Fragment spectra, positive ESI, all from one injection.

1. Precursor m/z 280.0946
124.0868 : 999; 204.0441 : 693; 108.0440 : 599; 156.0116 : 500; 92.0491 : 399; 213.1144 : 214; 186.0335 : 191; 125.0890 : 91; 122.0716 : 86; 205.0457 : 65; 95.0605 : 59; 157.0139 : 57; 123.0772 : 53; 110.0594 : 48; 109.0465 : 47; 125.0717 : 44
Not annotated. Observed at 2.6 min.

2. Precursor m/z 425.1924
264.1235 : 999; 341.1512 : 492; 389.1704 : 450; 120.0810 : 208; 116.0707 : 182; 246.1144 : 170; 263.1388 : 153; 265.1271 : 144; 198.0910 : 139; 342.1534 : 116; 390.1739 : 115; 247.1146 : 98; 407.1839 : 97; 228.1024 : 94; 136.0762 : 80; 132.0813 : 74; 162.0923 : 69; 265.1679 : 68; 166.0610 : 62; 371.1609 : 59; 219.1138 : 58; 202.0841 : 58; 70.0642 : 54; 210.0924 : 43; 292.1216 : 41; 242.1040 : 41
C20H29N2O8+; most likely C20H28N2O8 as [M+H]+. No structure assigned. Class: Carboxylic acids and derivatives. (p = 0.98). Observed at 2.7 min.
Fragment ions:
- 407.1839: C20H27N2O7+
- 389.1704: C20H25N2O6+
- 371.1609: C20H23N2O5+
- 341.1512: C19H21N2O4+
- 264.1235: C14H18NO4+
- 263.1388: C14H19N2O3+
- 247.1146: C18H15O+
- 246.1144: C14H16NO3+
- 242.1040: C11H16NO5+
- 228.1024: C14H14NO2+
- 219.1138: C12H15N2O2+
- 210.0924: C14H12NO+
- 198.0910: C13H12NO+
- 162.0923: C10H12NO+
- 136.0762: C8H10NO+
- 132.0813: C9H10N+
- 120.0810: C8H10N+
- 116.0707: C5H10NO2+
- 70.0642: C4H8N+
Chance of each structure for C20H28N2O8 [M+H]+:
- O=C(CNC(Cc1ccccc1)C(=O)N1CCCC1C(=O)O)C(O)C(O)C(O)CO (in silico), p=0.19
- O=C(O)C1CCCN1C(=O)C(Cc1ccccc1)NCC1(O)OC(CO)C(O)C1O (in silico), p=0.04
- other, p=0.77

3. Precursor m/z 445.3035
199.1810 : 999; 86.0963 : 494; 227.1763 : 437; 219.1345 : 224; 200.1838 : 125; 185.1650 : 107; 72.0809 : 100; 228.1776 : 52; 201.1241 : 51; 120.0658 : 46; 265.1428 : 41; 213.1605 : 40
C21H41N4O6+; most likely C21H40N4O6 as [M+H]+. No structure assigned. Class: Polypeptides. (p = 0.99). Observed at 2.9 min.
Fragment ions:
- 265.1428: C10H21N2O6+
- 227.1763: C12H23N2O2+
- 219.1345: C9H19N2O4+
- 213.1605: C11H21N2O2+
- 201.1241: C9H17N2O3+
- 199.1810: C11H23N2O+
- 185.1650: C10H21N2O+
- 120.0658: C4H10NO3+
- 86.0963: C5H12N+
- 72.0809: C4H10N+

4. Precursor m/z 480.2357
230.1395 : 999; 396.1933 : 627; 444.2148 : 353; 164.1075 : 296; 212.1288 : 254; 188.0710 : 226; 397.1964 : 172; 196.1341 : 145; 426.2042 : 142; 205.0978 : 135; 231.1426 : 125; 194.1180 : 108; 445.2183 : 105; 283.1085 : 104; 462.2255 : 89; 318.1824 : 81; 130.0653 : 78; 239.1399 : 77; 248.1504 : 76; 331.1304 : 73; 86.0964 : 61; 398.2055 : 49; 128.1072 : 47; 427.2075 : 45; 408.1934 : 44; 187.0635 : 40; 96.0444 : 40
C23H34N3O8+; most likely C23H33N3O8 as [M+H]+. No structure assigned. Class: Carboxylic acids and derivatives. (p = 0.94). Observed at 2.9 min.
Fragment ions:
- 462.2255: C23H32N3O7+
- 444.2148: C23H30N3O6+
- 426.2042: C23H28N3O5+
- 408.1934: C23H26N3O4+
- 396.1933: C22H26N3O4+
- 318.1824: C17H24N3O3+
- 248.1504: C11H22NO5+
- 239.1399: C12H19N2O3+
- 230.1395: C11H20NO4+
- 212.1288: C11H18NO3+
- 205.0978: C11H13N2O2+
- 196.1341: C11H18NO2+
- 194.1180: C11H16NO2+
- 188.0710: C11H10NO2+
- 164.1075: C10H14NO+
- 130.0653: C9H8N+
- 128.1072: C7H14NO+
- 96.0444: C5H6NO+
- 86.0964: C5H12N+
Chance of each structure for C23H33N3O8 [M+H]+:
- CC(C)CC(NCC(=O)C(O)C(O)C(O)CO)C(=O)NC(Cc1c[nH]c2ccccc12)C(=O)O (in silico), p=0.15
- CCC(C)C(NCC(=O)C(O)C(O)C(O)CO)C(=O)NC(Cc1c[nH]c2ccccc12)C(=O)O (in silico), p=0.04
- other, p=0.81

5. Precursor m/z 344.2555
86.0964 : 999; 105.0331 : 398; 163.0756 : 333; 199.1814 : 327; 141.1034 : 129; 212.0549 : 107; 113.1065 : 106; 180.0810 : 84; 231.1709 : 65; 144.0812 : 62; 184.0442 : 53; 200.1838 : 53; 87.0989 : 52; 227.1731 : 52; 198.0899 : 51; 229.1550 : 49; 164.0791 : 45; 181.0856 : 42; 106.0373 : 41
C17H34N3O4+; most likely C17H33N3O4 as [M+H]+. No structure assigned. (p = 0.95). Observed at 3.2 min.
Fragment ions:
- 231.1709: C11H23N2O3+
- 229.1550: C11H21N2O3+
- 199.1814: C11H23N2O+
- 180.0810: C13H10N+
- 163.0756: C10H11O2+
- 144.0812: C10H10N+
- 141.1034: C7H13N2O+
- 113.1065: C6H13N2+
- 105.0331: C7H5O+
- 86.0964: C5H12N+
Chance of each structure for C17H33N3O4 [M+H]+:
- Leu-Leu-Val, CC(C)CC(N)C(=O)NC(CC(C)C)C(=O)NC(C(=O)O)C(C)C, p=0.06
- Ile-Leu-Val, CCC(C)C(N)C(=O)NC(CC(C)C)C(=O)NC(C(=O)O)C(C)C, p=0.03
- Leu-Ile-Val, CCC(C)C(NC(=O)C(N)CC(C)C)C(=O)NC(C(=O)O)C(C)C, p=0.03
- other, p=0.88

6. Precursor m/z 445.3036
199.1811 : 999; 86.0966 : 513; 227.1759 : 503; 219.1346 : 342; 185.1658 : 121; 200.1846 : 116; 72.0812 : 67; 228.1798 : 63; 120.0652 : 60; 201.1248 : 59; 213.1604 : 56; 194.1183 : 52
C21H41N4O6+; most likely C21H40N4O6 as [M+H]+. No structure assigned. (p = 0.99). Observed at 3.5 min.
Fragment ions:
- 227.1759: C12H23N2O2+
- 219.1346: C9H19N2O4+
- 213.1604: C11H21N2O2+
- 201.1248: C9H17N2O3+
- 199.1811: C11H23N2O+
- 194.1183: C11H16NO2+
- 185.1658: C10H21N2O+
- 120.0652: C4H10NO3+
- 86.0966: C5H12N+
- 72.0812: C4H10N+

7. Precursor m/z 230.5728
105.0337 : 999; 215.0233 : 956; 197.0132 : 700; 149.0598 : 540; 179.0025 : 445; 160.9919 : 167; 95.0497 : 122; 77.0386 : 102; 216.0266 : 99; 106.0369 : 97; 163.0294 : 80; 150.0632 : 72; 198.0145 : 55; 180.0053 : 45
Unknown. Observed at 3.7 min.

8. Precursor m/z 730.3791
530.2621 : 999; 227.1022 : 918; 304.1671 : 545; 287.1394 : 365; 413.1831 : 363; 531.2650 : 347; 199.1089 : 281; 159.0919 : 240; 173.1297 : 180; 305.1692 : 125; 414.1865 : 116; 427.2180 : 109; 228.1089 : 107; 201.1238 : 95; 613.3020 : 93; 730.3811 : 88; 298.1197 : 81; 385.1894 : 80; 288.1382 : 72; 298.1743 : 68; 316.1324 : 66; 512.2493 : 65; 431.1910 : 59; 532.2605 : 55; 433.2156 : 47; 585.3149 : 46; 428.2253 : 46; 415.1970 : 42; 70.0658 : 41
Not annotated. Observed at 3.8 min.

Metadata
Sample origin: Homo sapiens
Mass spectrometer: maXis
Preparation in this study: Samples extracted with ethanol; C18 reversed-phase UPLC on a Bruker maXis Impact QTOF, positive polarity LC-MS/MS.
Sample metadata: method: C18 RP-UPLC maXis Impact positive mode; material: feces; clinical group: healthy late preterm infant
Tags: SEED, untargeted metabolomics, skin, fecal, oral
